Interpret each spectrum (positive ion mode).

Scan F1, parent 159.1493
57.0340 4 C3H5O+
60.0813 7 C3H10N+ loss of C5H9NO
69.0703 3 C5H9+ loss of C3H10N2O
70.0655 16
72.0811 4
86.0602 11 C4H8NO+ loss of C4H11N
86.0966 100 C5H12N+ loss of C3H7NO
87.0999 5
101.0599 10
103.1231 5 C5H15N2+ loss of C3H4O
113.0711 10
117.9907 4
133.0349 6
142.1230 54 C8H16NO+ loss of NH3
143.1263 5
159.1494 50 C8H19N2O+ precursor
Assignment: Neutral formula C8H18N2O ([M+H]+); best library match C3:0 Cadaverine, SMILES CCC(=O)NCCCCCN. Observed at 16 s.

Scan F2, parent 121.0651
91.0543 13 C7H7+ loss of CH2O
93.0700 41 C7H9+ loss of CO
94.0733 5
95.0492 8 C6H7O+ loss of C2H2
103.0543 100 C8H7+ loss of H2O
104.0577 12
121.0651 22 C8H9O+ precursor
Assignment: Ion formula C8H9O+; adduct and structure open. Observed at 29 s.

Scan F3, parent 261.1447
69.0702 4
84.0445 46 C4H6NO+
86.0965 60 C5H12N+
87.0999 3
102.0551 11 C4H8NO2+
129.0661 29 C5H9N2O2+
132.1022 44 C6H14NO2+
143.1182 5 C7H15N2O+
169.1337 3
197.1290 100 C10H17N2O2+ loss of CH2O2 + H2O
198.1325 11
225.1234 5 C11H17N2O3+ loss of 2 H2O
242.1500 6
243.1341 46 C11H19N2O4+ loss of H2O
244.1376 6
Assignment: C11H21N2O5+; most likely C11H20N2O5 as [M+H]+. No structure assigned. Likely class: Carboxylic acids and derivatives. Observed at 34 s.
Candidates for C11H20N2O5 [M+H]+, with the chance of each: glutamylisoleucine, CCC(C)C(NC(=O)C(N)CCC(=O)O)C(=O)O 0.43; Glu-Leu, CC(C)CC(NC(=O)C(N)CCC(=O)O)C(=O)O 0.03; gamma-Glu-Ile, CCC(C)C(NC(=O)CCC(N)C(=O)O)C(=O)O 0.03; other 0.51

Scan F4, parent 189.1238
75.0556 12 C2H7N2O+
86.0965 100 C5H12N+
87.0999 5
132.1023 61 C6H14NO2+ loss of C2H3NO
133.1056 4
143.1182 62 C7H15N2O+ loss of CH2O2
144.1214 5
Assignment: C8H17N2O3+; most likely C8H16N2O3 as [M+H]+. No structure assigned. Likely class: Carboxylic acids and derivatives. Observed at 35 s.
Candidates for C8H16N2O3 [M+H]+, with the chance of each: Gly-Ile, CCC(C)C(NC(=O)CN)C(=O)O 0.15; Gly-Leu, CC(C)CC(NC(=O)CN)C(=O)O 0.12; other 0.73

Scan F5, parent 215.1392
70.0654 11 C4H8N+ pyrrolinium (proline/pyrrolidine immonium)
72.0811 54 C4H10N+ valine immonium
116.0708 100 C5H10NO2+ loss of C5H9NO
117.0741 7
215.1392 12 C10H19N2O3+ precursor
Assignment: Neutral formula C10H18N2O3 ([M+H]+); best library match Valylproline, SMILES CC(C)C(N)C(=O)N1CCCC1C(=O)O. Observed at 35 s.

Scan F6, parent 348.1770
70.0655 5 C4H8N+
72.0811 10 C4H10N+
74.0603 5 C3H8NO+
86.0965 45 C5H12N+
87.0998 4
88.0393 4 C3H6NO2+
102.0551 5 C4H8NO2+
120.0659 14 C4H10NO3+
134.0816 6 C5H12NO3+
141.1026 7 C7H13N2O+
143.1183 7 C7H15N2O+
156.1022 6 C8H14NO2+
173.1290 5 C8H17N2O2+
183.1132 9 C9H15N2O2+
201.1239 100 C9H17N2O3+
202.1274 13
215.1389 3
229.1187 12 C10H17N2O4+
330.1655 7 C14H24N3O6+ loss of H2O
Assignment: C14H26N3O7+; most likely C14H25N3O7 as [M+H]+. No structure assigned. Likely class: Polypeptides. Observed at 38 s.
Candidates for C14H25N3O7 [M+H]+, with the chance of each: Asp-Leu-Thr, CC(C)CC(NC(=O)C(N)CC(=O)O)C(=O)NC(C(=O)O)C(C)O 0.13; Asp-Ile-Thr, CCC(C)C(NC(=O)C(N)CC(=O)O)C(=O)NC(C(=O)O)C(C)O 0.07; other 0.80

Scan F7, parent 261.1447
56.0500 6 C3H6N+
70.0656 7 C4H8N+
72.0811 9 C4H10N+
74.0967 8 C4H12N+
81.0337 7 C5H5O+
84.0445 68 C4H6NO+
84.0810 9 C5H10N+
86.0965 100 C5H12N+
88.9825 4
101.0711 9 C4H9N2O+
102.0552 15 C4H8NO2+
116.0524 5
121.0653 6 C8H9O+
123.1170 4 C9H15+
129.0661 17 C5H9N2O2+
130.0500 7 C5H8NO3+
132.1023 88 C6H14NO2+
133.1056 6
141.0664 10 C6H9N2O2+
148.0605 6 C5H10NO4+
183.1021 5 C10H15O3+ loss of CH6N2O2
197.1290 99 C10H17N2O2+ loss of CH2O2 + H2O
198.1329 7
225.1239 15 C11H17N2O3+ loss of 2 H2O
242.1502 10
243.1341 81 C11H19N2O4+ loss of H2O
244.1373 13
Assignment: C11H21N2O5+; most likely C11H20N2O5 as [M+H]+. No structure assigned. Likely class: Carboxylic acids and derivatives. Observed at 45 s.
Candidates for C11H20N2O5 [M+H]+, with the chance of each: glutamylisoleucine, CCC(C)C(NC(=O)C(N)CCC(=O)O)C(=O)O 0.43; Glu-Leu, CC(C)CC(NC(=O)C(N)CCC(=O)O)C(=O)O 0.03; gamma-Glu-Ile, CCC(C)C(NC(=O)CCC(N)C(=O)O)C(=O)O 0.03; other 0.51

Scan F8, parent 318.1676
70.0654 9 C4H8N+
72.0812 21 C4H10N+
74.0603 8 C3H8NO+
84.0446 15 C4H6NO+
86.0966 72 C5H12N+
96.0444 9 C5H6NO+
101.0710 8 C4H9N2O+
102.0551 13 C4H8NO2+
115.0868 8 C5H11N2O+
116.0709 24 C5H10NO2+
124.0398 19 C6H6NO2+
127.0868 13 C6H11N2O+
128.1074 5 C7H14NO+
129.1028 5 C6H13N2O+
132.1023 47 C6H14NO2+
141.0663 64 C6H9N2O2+
142.0503 7 C6H8NO3+
142.0696 5
143.1185 5 C7H15N2O+
159.0765 66 C6H11N2O3+
160.0798 7
168.0776 6 C7H10N3O2+
173.1288 100 C8H17N2O2+
175.0905 8
187.0716 35 C7H11N2O4+
197.1290 7 C10H17N2O2+
201.1239 39 C9H17N2O3+
247.1291 8 C10H19N2O5+ loss of C3H5NO
Assignment: C13H24N3O6+; most likely C13H23N3O6 as [M+H]+. No structure assigned. Observed at 50 s.

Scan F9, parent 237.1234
84.0810 4
87.0442 6 C4H7O2+
89.0599 10
90.9767 8
105.0702 6 C8H9+
120.0811 77 C8H10N+
121.0844 7
133.0864 4
166.0866 100 C9H12NO2+ loss of C3H5NO
167.0898 13
175.1238 3
183.9125 3
191.1186 8 C11H15N2O+ loss of CH2O2
192.0661 4 C10H10NO3+ loss of C2H7N
192.1024 9 C11H14NO2+ loss of CH3NO
194.1183 7 C11H16NO2+ loss of HNCO
213.9229 3
220.0968 3
237.1235 8 C12H17N2O3+ precursor
Assignment: C12H17N2O3+; most likely C12H16N2O3 as [M+H]+. No structure assigned. Observed at 57 s.

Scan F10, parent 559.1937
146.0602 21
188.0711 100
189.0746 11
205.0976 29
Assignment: Not annotated. Observed at 61 s.

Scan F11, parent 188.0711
55.0546 6
55.9349 8
72.0811 13
81.0338 9 C5H5O+
81.0701 9
84.0445 7 C4H6NO+
84.0810 6
86.0966 31
93.0699 6
95.0856 5
109.0650 9
111.0441 8 C6H7O2+ loss of C5H3N
113.9640 6
118.0654 17 C8H8N+ loss of C3H2O2
119.9754 6
125.0598 6
126.0552 7
130.0653 6 C9H8N+ loss of C2H2O2
132.1024 11
141.0552 9
143.1184 11
144.0810 25 C10H10N+ loss of CO2
145.0844 6
146.0604 100 C9H8NO+ loss of C2H2O
147.0638 7
170.0599 6 C11H8NO+ loss of H2O
171.0651 8
188.0710 42 C11H10NO2+ precursor
Assignment: Ion formula C11H10NO2+; adduct and structure open. Observed at 80 s.

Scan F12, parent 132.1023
69.0702 4
72.9374 15
86.0965 100 C5H12N+ loss of CH2O2
87.0999 6
90.9033 3
90.9478 6
113.9639 12
122.0195 5
Assignment: C6H14NO2+; most likely C6H13NO2 as [M+H]+. No structure assigned. Likely class: Carboxylic acids and derivatives. Observed at 88 s.
Candidates for C6H13NO2 [M+H]+, with the chance of each: Leucine, CC(C)CC(N)C(=O)O 0.29; Isoleucine, CCC(C)C(N)C(=O)O 0.12; Norleucine, CCCCC(N)C(=O)O 0.05; other 0.54

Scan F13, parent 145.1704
58.0656 6 C3H8N+ loss of C5H13N
71.0495 4
72.0447 4
72.0811 26 C4H10N+ loss of C4H11N
84.0809 8
84.9598 14
85.0286 9
86.0966 13 C5H12N+ loss of C3H9N
99.0442 17
100.0758 15
100.1122 100 C6H14N+ loss of C2H7N
101.0598 5
101.1156 8
102.9703 5
104.0088 4
112.1122 8
115.1187 4
118.0654 5
118.9677 5
121.9665 16
122.0195 54
123.9648 9
128.0197 7
128.0709 7
128.1073 9
128.1437 4 C8H18N+ loss of NH3
129.1390 4 C7H17N2+ loss of CH4
130.0866 3
Assignment: C8H21N2+; most likely C8H20N2 as [M+H]+. No structure assigned. Likely class: Organonitrogen compounds. Observed at 93 s.

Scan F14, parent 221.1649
69.0702 3
86.0965 100 C5H12N+
87.0998 4
90.9767 6
91.0542 21 C7H7+
103.1231 6 C5H15N2+
120.0810 16 C8H10N+
148.0760 3
204.1386 41 C13H18NO+ loss of NH3
205.1417 6
221.1649 86 C13H21N2O+ precursor
Assignment: C13H21N2O+; most likely C13H20N2O as [M+H]+. No structure assigned. Likely class: Benzene and substituted derivatives. Observed at 97 s.
Candidates for C13H20N2O [M+H]+, with the chance of each: N-(5-aminopentyl)-2-phenylacetamide, NCCCCCNC(=O)Cc1ccccc1 (in silico) 0.23; other 0.77

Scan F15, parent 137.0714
55.9349 8
56.0791 2
67.0546 4 C5H7+ loss of C2H2N2O
72.9373 3
80.0498 2 C5H6N+ loss of C2H3NO
81.0700 7 C6H9+ loss of CN2O
82.0652 6 C5H8N+ loss of C2HNO
91.0543 21
92.0576 3
93.0698 6
94.0651 4 C6H8N+ loss of HNCO
95.0492 6 C6H7O+ loss of CH2N2
95.0604 41 C5H7N2+ loss of C2H2O
95.0857 3
96.0444 25 C5H6NO+ loss of C2H3N
109.0651 3
109.0762 4 C6H9N2+ loss of CO
110.0600 14 C6H8NO+ loss of HCN
110.0966 6
111.0552 3 C5H7N2O+ loss of C2H2
113.9639 5
114.9714 5
120.0447 12 C7H6NO+ loss of NH3
121.0650 31
124.0396 8
128.9509 17
131.9798 2
137.0713 100 C7H9N2O+ precursor
Assignment: Ion formula C7H9N2O+; adduct and structure open. Observed at 100 s.

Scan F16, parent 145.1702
55.0548 4 C4H7+ loss of C4H14N2
71.0494 4
72.0811 32 C4H10N+ loss of C4H11N
81.0336 4
84.0809 6
84.9599 15
85.0286 8
86.0966 12 C5H12N+ loss of C3H9N
86.9558 5
99.0442 13
100.0758 15
100.1122 100 C6H14N+ loss of C2H7N
101.0598 7
101.1157 11
102.9702 4
103.9557 4
112.1122 8
115.1187 5
118.0654 6
118.9675 5
119.0495 5
121.9665 21
122.0195 55
123.9648 7
128.0195 7
128.0708 4
128.1074 11
145.1703 4 C8H21N2+ precursor
Assignment: C8H21N2+; most likely C8H20N2 as [M+H]+. No structure assigned. Observed at 103 s.

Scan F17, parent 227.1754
55.0547 7 C4H7+
67.0545 4 C5H7+
69.0702 5 C5H9+
70.0654 6 C4H8N+
83.0856 6 C6H11+
86.0966 17 C5H12N+
90.9767 14
91.8900 5
95.0855 5 C7H11+
100.1122 100 C6H14N+
101.1158 4
105.0700 10 C8H9+
113.0598 4 C6H9O2+
113.9638 8
116.0708 16 C5H10NO2+
121.0647 3
126.0553 6 C6H8NO2+
131.9745 5
151.1124 4 C10H15O+ loss of C2H8N2O
158.1160 4
163.9406 8
181.9509 8
191.1075 5
209.1653 30 C12H21N2O+ loss of H2O
227.1754 42 C12H23N2O2+ precursor
Assignment: Best ion formula, uncertain: C12H23N2O2+. Observed at 106 s.

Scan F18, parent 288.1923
72.0811 8 C4H10N+
75.0556 14 C2H7N2O+
86.0966 23 C5H12N+
90.9767 4
107.0492 11 C7H7O+
118.0865 9 C5H12NO2+
143.1182 100 C7H15N2O+
144.1216 8
162.9843 12
171.1129 12 C8H15N2O2+
180.9949 8
194.9745 5
208.8830 5
222.0218 5
264.8729 3
266.0113 4
Assignment: C13H26N3O4+; most likely C13H25N3O4 as [M+H]+. No structure assigned. Observed at 113 s.
Candidates for C13H25N3O4 [M+H]+, with the chance of each: Gly-Ile-Val, CCC(C)C(NC(=O)CN)C(=O)NC(C(=O)O)C(C)C 0.21; Gly-Leu-Val, CC(C)CC(NC(=O)CN)C(=O)NC(C(=O)O)C(C)C 0.10; other 0.69

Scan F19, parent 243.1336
61.0621 4
69.0704 5 C5H9+
70.0656 6 C4H8N+
72.0811 4 C4H10N+
81.0339 4
81.0702 4 C6H9+
84.0446 25 C4H6NO+
84.0811 19 C5H10N+
86.0965 100 C5H12N+
91.8906 4
99.0444 5 C5H7O2+
105.0699 8 C8H9+
106.1298 4
120.0812 7 C8H10N+
129.0663 12 C5H9N2O2+
130.0506 14 C5H8NO3+
130.0658 17 C9H8N+
141.0667 8 C6H9N2O2+
148.0762 6 C9H10NO+ loss of C2H9NO3
148.1906 4
197.1291 50 C10H17N2O2+ loss of CH2O2
205.1106 9
225.1231 23 C11H17N2O3+ loss of H2O
226.1810 6
231.2508 4
235.1215 6
243.1355 6 C11H19N2O4+ precursor
Assignment: C11H19N2O4+; most likely C11H18N2O4 as [M+H]+. No structure assigned. Likely class: Carboxylic acids and derivatives. Observed at 118 s.
Candidates for C11H18N2O4 [M+H]+, with the chance of each: CC(C)CC1NC(=O)C(CCC(=O)O)NC1=O 0.18; other 0.82

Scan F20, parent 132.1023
69.0703 4
72.0812 4 C4H10N+ loss of C2H4O2
72.9374 15
86.0965 100 C5H12N+ loss of CH2O2
87.0999 6
90.9477 6
113.9639 12
122.0196 5
132.1023 4 C6H14NO2+ precursor
Assignment: C6H14NO2+; most likely C6H13NO2 as [M+H]+. No structure assigned. Likely class: Carboxylic acids and derivatives. Observed at 118 s.
Candidates for C6H13NO2 [M+H]+, with the chance of each: Leucine, CC(C)CC(N)C(=O)O 0.29; Isoleucine, CCC(C)C(N)C(=O)O 0.12; Norleucine, CCCCC(N)C(=O)O 0.05; other 0.54

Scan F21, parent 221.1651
58.0656 6 C3H8N+
67.0547 5 C5H7+
68.8810 4
69.0702 5 C5H9+
73.0287 9
73.0650 4
86.0965 100 C5H12N+
87.0998 4
90.9767 10
91.0542 25 C7H7+
111.0446 4
119.0495 5 C8H7O+
120.0810 15 C8H10N+
122.0604 5 C7H8NO+ loss of C6H13N
135.0442 4
147.0556 25
148.0758 9 C9H10NO+ loss of C4H11N
161.0966 5 C11H13O+ loss of C2H8N2
175.0760 4
176.0710 29
176.1072 4 C11H14NO+ loss of C2H7N
178.1228 6 C11H16NO+ loss of C2H5N
182.7819 4
204.1020 8
204.1387 53 C13H18NO+ loss of NH3
205.1421 6
212.0997 27
221.1649 97 C13H21N2O+ precursor
Assignment: C13H21N2O+; most likely C13H20N2O as [M+H]+. No structure assigned. Likely class: Benzene and substituted derivatives. Observed at 121 s.
Candidates for C13H20N2O [M+H]+, with the chance of each: N-(5-aminopentyl)-2-phenylacetamide, NCCCCCNC(=O)Cc1ccccc1 (in silico) 0.22; other 0.78

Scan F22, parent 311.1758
58.0657 5 C3H8N+
70.0655 9 C4H8N+
72.0811 8 C4H10N+
86.0966 6 C5H12N+
91.8901 6
110.0711 5
176.1080 9 C11H14NO+
197.1283 6 C10H17N2O2+
225.1606 6
266.9110 6
307.7123 6
311.1754 100 C19H23N2O2+ precursor
Assignment: Best ion formula, uncertain: C19H23N2O2+. Observed at 138 s.

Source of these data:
Organism or sample type: Homo sapiens
Instrument: Q Exactive
Preparation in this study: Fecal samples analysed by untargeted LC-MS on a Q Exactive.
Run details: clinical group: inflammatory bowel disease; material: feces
Title: IBD Stool Samples Metabolomics
Keywords: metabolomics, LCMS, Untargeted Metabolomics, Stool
